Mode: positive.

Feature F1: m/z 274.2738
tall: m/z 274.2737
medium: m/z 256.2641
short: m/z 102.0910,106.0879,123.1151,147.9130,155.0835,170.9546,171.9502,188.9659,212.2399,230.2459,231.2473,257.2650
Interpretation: The ion is C16H36NO2+. RT 4.0 min.
Annotated peaks: 102.0910 C5H12NO+ | 123.1151 C9H15+ | 230.2459 C14H32NO+ loss of C2H4O | 256.2641 C16H34NO+ loss of H2O | 274.2737 C16H36NO2+ precursor
Candidates, with the chance of each: Lauryldiethanolamine, CCCCCCCCCCCCN(CCO)CCO as [M+H]+: 0.25 | Palmitic acid, CCCCCCCCCCCCCCCC(=O)O as [M+NH4]+: 0.12 | something else: 0.63

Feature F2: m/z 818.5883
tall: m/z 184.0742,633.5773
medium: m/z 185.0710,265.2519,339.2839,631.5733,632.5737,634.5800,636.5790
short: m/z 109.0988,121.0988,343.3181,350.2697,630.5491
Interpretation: phosphatidylserine; PS 38:1; C44H84NO10P; [M+H]+. RT 11.1 min.
Annotated peaks: 265.2519 C18H33O+ | 343.3181 C21H43O3+ | 350.2697 C21H36NO3+ | 632.5737 C37H79NO4P+ | 633.5773 C41H77O4+

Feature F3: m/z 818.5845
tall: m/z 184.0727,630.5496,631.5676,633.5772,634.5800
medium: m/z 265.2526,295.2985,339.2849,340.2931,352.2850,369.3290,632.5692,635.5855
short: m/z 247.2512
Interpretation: Lipid: PS 38:1 (C44H84NO10P, [M+H]+). RT 12.1 min.
Annotated peaks: 265.2526 C18H33O+ | 295.2985 C20H39O+ | 352.2850 C21H38NO3+ | 631.5676 C41H75O4+ | 632.5692 C37H79NO4P+ | 633.5772 C41H77O4+

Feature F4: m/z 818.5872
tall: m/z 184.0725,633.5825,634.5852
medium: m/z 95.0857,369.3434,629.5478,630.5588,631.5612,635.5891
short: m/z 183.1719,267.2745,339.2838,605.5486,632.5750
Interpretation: Lipid: PS 38:1 (C44H84NO10P, [M+H]+). RT 12.1 min.
Annotated peaks: 95.0857 C7H11+ | 605.5486 C39H73O4+ | 629.5478 C41H73O4+ | 630.5588 C37H77NO4P+ | 632.5750 C37H79NO4P+ | 633.5825 C41H77O4+ | 634.5852 C37H81NO4P+

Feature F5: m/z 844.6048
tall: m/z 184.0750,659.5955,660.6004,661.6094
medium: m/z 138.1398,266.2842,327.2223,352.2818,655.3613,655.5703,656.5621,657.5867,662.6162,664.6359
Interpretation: [M+H]+ of PS 40:2, C46H86NO10P (rule-based lipid annotation). RT 12.1 min.
Annotated peaks: 266.2842 C18H36N+ | 352.2818 C21H38NO3+ | 656.5621 C42H74NO4+ | 659.5955 C43H79O4+ | 661.6094 C43H81O4+

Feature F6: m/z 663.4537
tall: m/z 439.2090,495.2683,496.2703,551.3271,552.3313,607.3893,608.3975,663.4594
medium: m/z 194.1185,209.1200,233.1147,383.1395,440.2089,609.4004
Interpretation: [M+H]+ of C42H63O4P. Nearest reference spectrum Tris(2,4-di-tert-butylphenyl)phosphate, CC(C)(C)c1ccc(OP(=O)(Oc2ccc(C(C)(C)C)cc2C(C)(C)C)Oc2ccc(C(C)(C)C)cc2C(C)(C)C)c(C(C)(C)C)c1; the fit is partial, so an isomer is as likely. Class: Organic phosphoric acids and derivatives. RT 13.4 min.
Annotated peaks: 383.1395 C22H24O4P+ | 495.2683 C30H40O4P+ | 551.3271 C34H48O4P+ | 607.3893 C38H56O4P+ loss of C4H8 | 609.4004 C38H58O4P+ loss of C4H6 | 663.4594 C42H64O4P+ precursor

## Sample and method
MS platform: maXis
Run type: blank
Method: aqueous extract, maXis
Dataset: Human dataset
Tags: Human, Gastrointestinal tract
Repository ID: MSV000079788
